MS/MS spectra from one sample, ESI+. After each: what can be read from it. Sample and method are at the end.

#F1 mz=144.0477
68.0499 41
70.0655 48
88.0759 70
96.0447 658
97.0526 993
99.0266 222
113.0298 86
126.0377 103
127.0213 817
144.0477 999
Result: Ion formula C6H10NOS+; adduct and structure open. Confidence 1.00. Observed at 72 s.
Peaks:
- m/z 68.0499 C4H6N+
- m/z 70.0655 C4H8N+
- m/z 96.0447 C5H6NO+
- m/z 99.0266 C5H7S+
- m/z 126.0377 C6H8NS+
- m/z 127.0213 C6H7OS+
- m/z 144.0477 precursor

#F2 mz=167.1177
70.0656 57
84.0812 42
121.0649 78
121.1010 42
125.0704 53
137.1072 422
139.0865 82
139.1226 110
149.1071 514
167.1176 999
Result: Ion formula C9H15N2O+; adduct and structure open. Confidence 0.99. Observed at 72 s.
Peaks:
- m/z 70.0656 C4H8N+
- m/z 84.0812 C5H10N+
- m/z 121.0649 C8H9O+
- m/z 125.0704 C6H9N2O+
- m/z 137.1072 C8H13N2+
- m/z 139.0865 C7H11N2O+
- m/z 139.1226 C8H15N2+
- m/z 149.1071 C9H13N2+
- m/z 167.1176 precursor

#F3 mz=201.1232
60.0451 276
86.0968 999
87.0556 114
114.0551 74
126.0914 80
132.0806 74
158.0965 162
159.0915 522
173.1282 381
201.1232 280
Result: Ion formula C9H17N2O3+; adduct and structure open. Confidence 1.00. Observed at 76 s.
Peaks:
- m/z 60.0451 C2H6NO+
- m/z 86.0968 C5H12N+
- m/z 87.0556 C3H7N2O+
- m/z 114.0551 C5H8NO2+
- m/z 126.0914 C7H12NO+
- m/z 173.1282 C8H17N2O2+
- m/z 201.1232 precursor
Chance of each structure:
- Serylleucine, CC(C)CC(NC(=O)C(N)CO)C(=O)O as [M+H-H2O]+ (0.09)
- CC(C)CC1N=C(O)C(CO)N=C1O as [M+H]+ (0.06)
- something else (0.85)

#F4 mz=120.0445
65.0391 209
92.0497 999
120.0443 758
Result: Ion formula C7H6NO+; adduct and structure open. Possibly formed in the source. Confidence 1.00. Observed at 77 s.
Peaks:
- m/z 65.0391 C5H5+
- m/z 92.0497 C6H6N+
- m/z 120.0443 precursor

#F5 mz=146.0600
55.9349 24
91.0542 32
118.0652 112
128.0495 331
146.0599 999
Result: Ion formula C9H8NO+; adduct and structure open. Confidence 1.00. Observed at 77 s.
Peaks:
- m/z 91.0542 C7H7+
- m/z 118.0652 C8H8N+
- m/z 128.0495 C9H6N+
- m/z 146.0599 precursor

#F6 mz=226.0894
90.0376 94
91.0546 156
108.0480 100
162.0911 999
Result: Ion C11H16NO2S+, likely [M+H]+ of C11H15NO2S; structure open. Class: Benzene and substituted derivatives. Confidence 0.95. Observed at 77 s.
Peaks:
- m/z 90.0376 C3H8NS+
- m/z 91.0546 C7H7+
- m/z 108.0480 C3H10NOS+
- m/z 162.0911 C10H12NO+
Chance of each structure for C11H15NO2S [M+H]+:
- CS(=O)CCNC(=O)Cc1ccccc1 (in silico) (0.20)
- something else (0.80)

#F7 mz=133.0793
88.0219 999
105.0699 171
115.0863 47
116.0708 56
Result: Ion C5H13N2S+, likely [M+H]+ of C5H12N2S; structure open. Confidence 0.97. Observed at 78 s.
Peaks:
- m/z 88.0219 C3H6NS+
Chance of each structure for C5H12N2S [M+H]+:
- Tetramethylthiourea, CN(C)C(=S)N(C)C (0.14)
- N,N'-Diethylthiourea, CCNC(=S)NCC (0.07)
- something else (0.79)

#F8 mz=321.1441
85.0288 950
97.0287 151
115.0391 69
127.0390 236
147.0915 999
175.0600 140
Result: Ion C16H21N2O5+, likely [M+H]+ of C16H20N2O5; structure open. Class: Nucleoside and nucleotide analogues. Confidence 0.77. Observed at 78 s.
Peaks:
- m/z 85.0288 C4H5O2+
- m/z 97.0287 C5H5O2+
- m/z 115.0391 C5H7O3+
- m/z 127.0390 C6H7O3+
- m/z 147.0915 C9H11N2+
- m/z 175.0600 C7H11O5+
Chance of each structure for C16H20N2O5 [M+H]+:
- CC(=O)OC1C(O)C(CO)OC1n1cnc2cc(C)c(C)cc21 (in silico) (0.13)
- something else (0.87)

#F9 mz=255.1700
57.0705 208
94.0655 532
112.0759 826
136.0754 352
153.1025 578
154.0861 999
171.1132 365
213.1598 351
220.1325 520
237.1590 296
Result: Best ion formula, uncertain: C13H23N2O3+. Confidence 0.88. Observed at 81 s.
Peaks:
- m/z 57.0705 C4H9+
- m/z 94.0655 C6H8N+
- m/z 112.0759 C6H10NO+
- m/z 136.0754 C8H10NO+
- m/z 153.1025 C8H13N2O+
- m/z 154.0861 C8H12NO2+
- m/z 171.1132 C8H15N2O2+
- m/z 213.1598 C11H21N2O2+
- m/z 220.1325 C13H18NO2+
- m/z 237.1590 C13H21N2O2+

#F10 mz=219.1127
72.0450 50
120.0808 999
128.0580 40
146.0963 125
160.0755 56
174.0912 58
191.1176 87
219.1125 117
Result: Ion formula C12H15N2O2+; adduct and structure open. Class: Carboxylic acids and derivatives. Confidence 1.00. Observed at 82 s.
Peaks:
- m/z 72.0450 C3H6NO+
- m/z 120.0808 C8H10N+
- m/z 146.0963 C10H12N+
- m/z 160.0755 C10H10NO+
- m/z 174.0912 C11H12NO+
- m/z 191.1176 C11H15N2O+
- m/z 219.1125 precursor
Chance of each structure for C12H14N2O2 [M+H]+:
- Cyclo(L-Phe-Ala), CC1NC(=O)C(Cc2ccccc2)NC1=O (0.46)
- something else (0.54)

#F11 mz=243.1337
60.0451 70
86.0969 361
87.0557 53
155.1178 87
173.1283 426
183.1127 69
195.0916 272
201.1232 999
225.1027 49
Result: Ion formula C11H19N2O4+; adduct and structure open. Class: Carboxylic acids and derivatives. Confidence 0.99. Observed at 82 s.
Peaks:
- m/z 60.0451 C2H6NO+
- m/z 86.0969 C5H12N+
- m/z 87.0557 C3H7N2O+
- m/z 155.1178 C8H15N2O+
- m/z 173.1283 C8H17N2O2+
- m/z 183.1127 C9H15N2O2+
- m/z 201.1232 C9H17N2O3+

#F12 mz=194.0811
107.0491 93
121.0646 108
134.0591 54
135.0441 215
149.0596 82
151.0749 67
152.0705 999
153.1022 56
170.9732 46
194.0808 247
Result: Ion formula C10H12NO3+; adduct and structure open. Confidence 1.00. Observed at 82 s.
Peaks:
- m/z 107.0491 C7H7O+
- m/z 121.0646 C8H9O+
- m/z 134.0591 C8H8NO+
- m/z 135.0441 C8H7O2+
- m/z 149.0596 C9H9O2+
- m/z 151.0749 C9H11O2+
- m/z 152.0705 C8H10NO2+
- m/z 194.0808 precursor

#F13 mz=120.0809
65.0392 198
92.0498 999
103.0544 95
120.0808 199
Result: Ion formula C8H10N+; adduct and structure open. Confidence 1.00. Observed at 82 s.
Peaks:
- m/z 65.0392 C5H5+
- m/z 92.0498 C6H6N+
- m/z 103.0544 C8H7+
- m/z 120.0808 precursor

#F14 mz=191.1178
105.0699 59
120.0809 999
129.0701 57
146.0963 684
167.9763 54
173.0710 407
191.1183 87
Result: Ion formula C11H15N2O+; adduct and structure open. Confidence 1.00. Observed at 83 s.
Peaks:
- m/z 105.0699 C8H9+
- m/z 120.0809 C8H10N+
- m/z 129.0701 C10H9+
- m/z 146.0963 C10H12N+
- m/z 191.1183 precursor

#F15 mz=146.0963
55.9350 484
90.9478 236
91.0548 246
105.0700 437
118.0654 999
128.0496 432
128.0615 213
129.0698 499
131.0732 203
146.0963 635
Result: Ion formula C10H12N+; adduct and structure open. Confidence 1.00. Observed at 84 s.
Peaks:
- m/z 91.0548 C7H7+
- m/z 105.0700 C8H9+
- m/z 118.0654 C8H8N+
- m/z 128.0615 C10H8+•
- m/z 129.0698 C10H9+
- m/z 131.0732 C9H9N+•
- m/z 146.0963 precursor

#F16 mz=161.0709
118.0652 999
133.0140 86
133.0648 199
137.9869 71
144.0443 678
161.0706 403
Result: Ion C9H9N2O+, likely [M+H]+ of C9H8N2O; structure open. Class: Indoles and derivatives. Confidence 0.97. Observed at 85 s.
Peaks:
- m/z 118.0652 C8H8N+
- m/z 144.0443 C9H6NO+
- m/z 161.0706 precursor
Chance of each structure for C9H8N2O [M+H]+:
- 1H-indole-3-carboxamide, NC(=O)c1c[nH]c2ccccc12 (0.19)
- something else (0.81)

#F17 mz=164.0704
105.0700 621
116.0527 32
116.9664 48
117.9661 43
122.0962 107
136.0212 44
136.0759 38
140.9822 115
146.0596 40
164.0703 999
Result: Ion formula C9H10NO2+; adduct and structure open. Confidence 0.99. Observed at 87 s.
Peaks:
- m/z 105.0700 C8H9+
- m/z 136.0759 C8H10NO+
- m/z 146.0596 C9H8NO+
- m/z 164.0703 precursor

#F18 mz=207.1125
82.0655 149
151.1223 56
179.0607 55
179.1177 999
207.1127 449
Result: Ion formula C11H15N2O2+; adduct and structure open. Confidence 0.99. Observed at 87 s.
Peaks:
- m/z 82.0655 C5H8N+
- m/z 151.1223 C9H15N2+
- m/z 179.1177 C10H15N2O+
- m/z 207.1127 precursor
Chance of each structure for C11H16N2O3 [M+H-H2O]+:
- O=C(O)C1CCCN1C(=O)C1=NCCCC1 (in silico) (0.13)
- something else (0.87)

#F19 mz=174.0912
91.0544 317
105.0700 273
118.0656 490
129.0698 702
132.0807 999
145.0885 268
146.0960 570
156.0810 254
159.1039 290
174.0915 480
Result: Ion formula C11H12NO+; adduct and structure open. Confidence 1.00. Observed at 87 s.
Peaks:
- m/z 91.0544 C7H7+
- m/z 105.0700 C8H9+
- m/z 118.0656 C8H8N+
- m/z 129.0698 C10H9+
- m/z 132.0807 C9H10N+
- m/z 145.0885 C10H11N+•
- m/z 146.0960 C10H12N+
- m/z 156.0810 C11H10N+
- m/z 174.0915 precursor

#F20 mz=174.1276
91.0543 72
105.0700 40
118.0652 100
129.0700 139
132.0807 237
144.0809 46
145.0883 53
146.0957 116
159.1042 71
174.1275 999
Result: Ion formula C12H16N+; adduct and structure open. Confidence 1.00. Observed at 88 s.
Peaks:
- m/z 91.0543 C7H7+
- m/z 105.0700 C8H9+
- m/z 118.0652 C8H8N+
- m/z 129.0700 C10H9+
- m/z 132.0807 C9H10N+
- m/z 144.0809 C10H10N+
- m/z 145.0883 C10H11N+•
- m/z 146.0957 C10H12N+
- m/z 159.1042 C11H13N+•
- m/z 174.1275 precursor
Chance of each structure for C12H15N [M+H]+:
- 2,2,4-Trimethyl-1,2-dihydroquinoline, CC1=CC(C)(C)Nc2ccccc21 (0.15)
- something else (0.85)

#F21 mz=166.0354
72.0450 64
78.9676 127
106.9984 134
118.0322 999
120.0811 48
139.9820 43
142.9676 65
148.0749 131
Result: Ion C5H12NOS2+, likely [M+H]+ of C5H11NOS2; structure open. Confidence 0.97. Observed at 88 s.
Peaks:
- m/z 72.0450 C3H6NO+
- m/z 78.9676 CH3S2+
- m/z 106.9984 C3H7S2+
- m/z 118.0322 C4H8NOS+
Chance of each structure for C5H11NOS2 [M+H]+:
- N-[2-(methyldisulfanyl)ethyl]acetamide, CSSCCNC(C)=O (0.48)
- something else (0.52)

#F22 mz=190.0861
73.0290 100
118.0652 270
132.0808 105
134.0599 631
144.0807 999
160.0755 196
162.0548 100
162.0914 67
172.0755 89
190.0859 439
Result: Ion formula C11H12NO2+; adduct and structure open. Confidence 1.00. Observed at 89 s.
Peaks:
- m/z 73.0290 C3H5O2+
- m/z 118.0652 C8H8N+
- m/z 132.0808 C9H10N+
- m/z 134.0599 C8H8NO+
- m/z 144.0807 C10H10N+
- m/z 160.0755 C10H10NO+
- m/z 162.0548 C9H8NO2+
- m/z 162.0914 C10H12NO+
- m/z 172.0755 C11H10NO+
- m/z 190.0859 precursor

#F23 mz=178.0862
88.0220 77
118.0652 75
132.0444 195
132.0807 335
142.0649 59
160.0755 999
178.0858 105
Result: Ion C10H12NO2+, likely [M+H]+ of C10H11NO2; structure open. Confidence 0.90. Observed at 89 s.
Peaks:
- m/z 118.0652 C8H8N+
- m/z 132.0444 C8H6NO+
- m/z 132.0807 C9H10N+
- m/z 142.0649 C10H8N+
- m/z 160.0755 C10H10NO+
- m/z 178.0858 precursor
Chance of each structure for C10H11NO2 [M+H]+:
- 3-(2-hydroxyethyl)-1,3-dihydroindol-2-one, O=C1Nc2ccccc2C1CCO (0.09)
- 3-hydroxy-1,3,4,5-tetrahydro-1-benzazepin-2-one, O=C1Nc2ccccc2CCC1O (0.08)
- 3a-Hydroxyfuroindoline, OC12CCOC1Nc1ccccc12 (0.04)
- CC1c2ccccc2NC(=O)C1O (in silico) (0.03)
- something else (0.76)

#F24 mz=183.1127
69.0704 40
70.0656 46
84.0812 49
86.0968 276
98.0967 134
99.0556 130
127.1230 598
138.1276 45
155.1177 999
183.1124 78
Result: Ion formula C9H15N2O2+; adduct and structure open. Class: Carboxylic acids and derivatives. Confidence 0.97. Observed at 91 s.
Peaks:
- m/z 69.0704 C5H9+
- m/z 70.0656 C4H8N+
- m/z 84.0812 C5H10N+
- m/z 86.0968 C5H12N+
- m/z 98.0967 C6H12N+
- m/z 99.0556 C4H7N2O+
- m/z 127.1230 C7H15N2+
- m/z 155.1177 C8H15N2O+
- m/z 183.1124 precursor
Chance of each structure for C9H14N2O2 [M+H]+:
- Cyclo(dehydroala-Leu), C=C1NC(=O)C(CC(C)C)NC1=O (0.22)
- Cyclo-(dehydroAla-Ile), C=C1NC(=O)C(C(C)CC)NC1=O (0.04)
- something else (0.74)

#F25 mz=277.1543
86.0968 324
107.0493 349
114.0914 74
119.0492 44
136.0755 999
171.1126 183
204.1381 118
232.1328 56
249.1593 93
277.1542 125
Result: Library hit: Cyclo(Tyr-Leu); C15H20N2O3; [M+H]+; C(c1ccc(O)cc1)C1NC(=O)C(CC(C)C)NC1=O. A positional isomer or stereoisomer could give the same spectrum. Compound class: Organic acids and derivatives > Carboxylic acids and derivatives. Observed at 91 s.
Peaks:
- m/z 86.0968 C5H12N+
- m/z 107.0493 C7H7O+
- m/z 114.0914 C6H12NO+
- m/z 119.0492 C8H7O+
- m/z 136.0755 C8H10NO+
- m/z 171.1126 C8H15N2O2+
- m/z 204.1381 C13H18NO+
- m/z 232.1328 C14H18NO2+
- m/z 249.1593 C14H21N2O2+
- m/z 277.1542 precursor

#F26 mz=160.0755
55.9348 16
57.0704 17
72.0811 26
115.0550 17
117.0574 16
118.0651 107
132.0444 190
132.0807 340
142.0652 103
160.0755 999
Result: Ion formula C10H10NO+; adduct and structure open. Confidence 1.00. Observed at 91 s.
Peaks:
- m/z 115.0550 C9H7+
- m/z 118.0651 C8H8N+
- m/z 132.0444 C8H6NO+
- m/z 132.0807 C9H10N+
- m/z 142.0652 C10H8N+
- m/z 160.0755 precursor

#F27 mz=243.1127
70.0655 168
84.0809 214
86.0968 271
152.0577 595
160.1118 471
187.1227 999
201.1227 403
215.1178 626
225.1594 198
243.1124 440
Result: Ion formula C14H15N2O2+; adduct and structure open. Confidence 0.99. Observed at 91 s.
Peaks:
- m/z 70.0655 C4H8N+
- m/z 84.0809 C5H10N+
- m/z 152.0577 C7H8N2O2+•
- m/z 160.1118 C11H14N+
- m/z 187.1227 C12H15N2+
- m/z 215.1178 C13H15N2O+
- m/z 243.1124 precursor

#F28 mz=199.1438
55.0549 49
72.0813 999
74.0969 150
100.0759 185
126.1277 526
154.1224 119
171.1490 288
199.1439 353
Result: Ion formula C10H19N2O2+; adduct and structure open. Class: Carboxylic acids and derivatives. Confidence 1.00. Observed at 96 s.
Peaks:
- m/z 55.0549 C4H7+
- m/z 72.0813 C4H10N+
- m/z 74.0969 C4H12N+
- m/z 100.0759 C5H10NO+
- m/z 126.1277 C8H16N+
- m/z 154.1224 C9H16NO+
- m/z 171.1490 C9H19N2O+
- m/z 199.1439 precursor

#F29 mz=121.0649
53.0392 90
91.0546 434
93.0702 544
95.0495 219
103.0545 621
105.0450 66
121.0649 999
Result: Ion formula C8H9O+; adduct and structure open. Confidence 1.00. Observed at 99 s.
Peaks:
- m/z 53.0392 C4H5+
- m/z 91.0546 C7H7+
- m/z 93.0702 C7H9+
- m/z 95.0495 C6H7O+
- m/z 103.0545 C8H7+
- m/z 121.0649 precursor

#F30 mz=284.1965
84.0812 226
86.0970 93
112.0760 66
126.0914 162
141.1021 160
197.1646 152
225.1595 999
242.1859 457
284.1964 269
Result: Ion C14H26N3O3+, likely [M+H]+ of C14H25N3O3; structure open. Confidence 0.72. Observed at 99 s.
Peaks:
- m/z 84.0812 C5H10N+
- m/z 86.0970 C5H12N+
- m/z 112.0760 C6H10NO+
- m/z 126.0914 C7H12NO+
- m/z 141.1021 C7H13N2O+
- m/z 197.1646 C11H21N2O+
- m/z 225.1595 C12H21N2O2+
- m/z 242.1859 C12H24N3O2+
- m/z 284.1964 precursor
Chance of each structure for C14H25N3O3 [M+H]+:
- CC(=O)NCCCCC1NC(=O)C(CC(C)C)NC1=O (in silico) (0.13)
- something else (0.87)

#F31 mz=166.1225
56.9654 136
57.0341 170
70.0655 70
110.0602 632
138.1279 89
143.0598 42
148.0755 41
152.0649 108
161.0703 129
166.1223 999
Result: Ion formula C10H16NO+; adduct and structure open. Confidence 0.98. Observed at 101 s.
Peaks:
- m/z 57.0341 C3H5O+
- m/z 70.0655 C4H8N+
- m/z 110.0602 C6H8NO+
- m/z 138.1279 C9H16N+
- m/z 166.1223 precursor

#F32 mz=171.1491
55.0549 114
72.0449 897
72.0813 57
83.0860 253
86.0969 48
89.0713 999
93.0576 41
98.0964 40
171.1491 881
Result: Ion C9H19N2O+, likely [M+H]+ of C9H18N2O; structure open. Confidence 0.94. Observed at 102 s.
Peaks:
- m/z 55.0549 C4H7+
- m/z 72.0449 C3H6NO+
- m/z 72.0813 C4H10N+
- m/z 83.0860 C6H11+
- m/z 86.0969 C5H12N+
- m/z 89.0713 C3H9N2O+
- m/z 98.0964 C6H12N+
- m/z 171.1491 precursor
Chance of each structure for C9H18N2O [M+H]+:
- 3-Cyclohexyl-1,1-dimethylurea, CN(C)C(=O)NC1CCCCC1 (0.38)
- something else (0.62)

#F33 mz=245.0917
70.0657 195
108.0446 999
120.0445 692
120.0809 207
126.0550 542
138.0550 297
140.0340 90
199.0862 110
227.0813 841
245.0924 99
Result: Ion C13H13N2O3+, likely [M+H]+ of C13H12N2O3; structure open. Confidence 0.81. Observed at 103 s.
Peaks:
- m/z 70.0657 C4H8N+
- m/z 108.0446 C6H6NO+
- m/z 120.0445 C7H6NO+
- m/z 120.0809 C8H10N+
- m/z 126.0550 C6H8NO2+
- m/z 138.0550 C7H8NO2+
- m/z 140.0340 C6H6NO3+
- m/z 199.0862 C12H11N2O+
- m/z 227.0813 C13H11N2O2+
- m/z 245.0924 precursor

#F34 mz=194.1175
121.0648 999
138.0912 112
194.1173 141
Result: Ion C11H16NO2+, likely [M+H]+ of C11H15NO2; structure open. Class: Phenols. Confidence 0.97. Observed at 104 s.
Peaks:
- m/z 121.0648 C8H9O+
- m/z 138.0912 C8H12NO+
- m/z 194.1173 precursor
Chance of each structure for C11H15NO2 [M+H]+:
- N-[2-(4-hydroxyphenyl)ethyl]propanamide, CCC(=O)NCCc1ccc(O)cc1 (0.48)
- something else (0.52)

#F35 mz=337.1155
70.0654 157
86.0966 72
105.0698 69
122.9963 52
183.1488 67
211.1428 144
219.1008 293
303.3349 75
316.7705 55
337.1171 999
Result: Ion C17H18N2NaO4+, likely [M+Na]+ of C17H18N2O4; structure open. Class: Harmala alkaloids. This ion alone may not settle the call. Confidence 0.92. Observed at 105 s.
Peaks:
- m/z 70.0654 C4H8N+
- m/z 86.0966 C5H12N+
- m/z 105.0698 C8H9+
- m/z 219.1008 C13H15O3+
- m/z 337.1171 precursor

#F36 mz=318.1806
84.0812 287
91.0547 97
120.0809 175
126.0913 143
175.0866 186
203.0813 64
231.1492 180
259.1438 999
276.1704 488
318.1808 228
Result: Ion C17H24N3O3+, likely [M+H]+ of C17H23N3O3; structure open. Class: Carboxylic acids and derivatives. Confidence 0.92. Observed at 106 s.
Peaks:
- m/z 84.0812 C5H10N+
- m/z 91.0547 C7H7+
- m/z 120.0809 C8H10N+
- m/z 126.0913 C7H12NO+
- m/z 175.0866 C10H11N2O+
- m/z 203.0813 C11H11N2O2+
- m/z 231.1492 C14H19N2O+
- m/z 259.1438 C15H19N2O2+
- m/z 276.1704 C15H22N3O2+
- m/z 318.1808 precursor

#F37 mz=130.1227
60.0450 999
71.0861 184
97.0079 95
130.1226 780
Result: Ion C7H16NO+, likely [M+H]+ of C7H15NO; structure open. Confidence 0.96. Observed at 109 s.
Peaks:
- m/z 60.0450 C2H6NO+
- m/z 71.0861 C5H11+
- m/z 130.1226 precursor
Chance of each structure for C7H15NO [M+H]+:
- N-pentylacetamide, CCCCCNC(C)=O (0.07)
- N-(3-Methylbutyl)acetamide, CC(=O)NCCC(C)C (0.04)
- something else (0.89)

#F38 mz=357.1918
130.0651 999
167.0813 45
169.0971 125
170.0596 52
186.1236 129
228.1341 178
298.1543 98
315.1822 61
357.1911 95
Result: Ion C19H25N4O3+, likely [M+H]+ of C19H24N4O3; structure open. Confidence 0.95. Observed at 109 s.
Peaks:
- m/z 130.0651 C9H8N+
- m/z 167.0813 C8H11N2O2+
- m/z 169.0971 C8H13N2O2+
- m/z 170.0596 C11H8NO+
- m/z 186.1236 C8H16N3O2+
- m/z 228.1341 C10H18N3O3+
- m/z 298.1543 C17H20N3O2+
- m/z 315.1822 C17H23N4O2+
- m/z 357.1911 precursor
Chance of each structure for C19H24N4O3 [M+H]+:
- CC(=O)NCCCCC1NC(=O)C(Cc2c[nH]c3ccccc23)NC1=O (in silico) (0.16)
- something else (0.84)

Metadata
Organism: Streptomyces sp.
Acquired on: Q Exactive HF
Study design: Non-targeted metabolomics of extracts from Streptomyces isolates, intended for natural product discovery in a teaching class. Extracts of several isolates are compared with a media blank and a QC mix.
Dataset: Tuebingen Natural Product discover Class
Tags: Natural compounds, Streptomyces
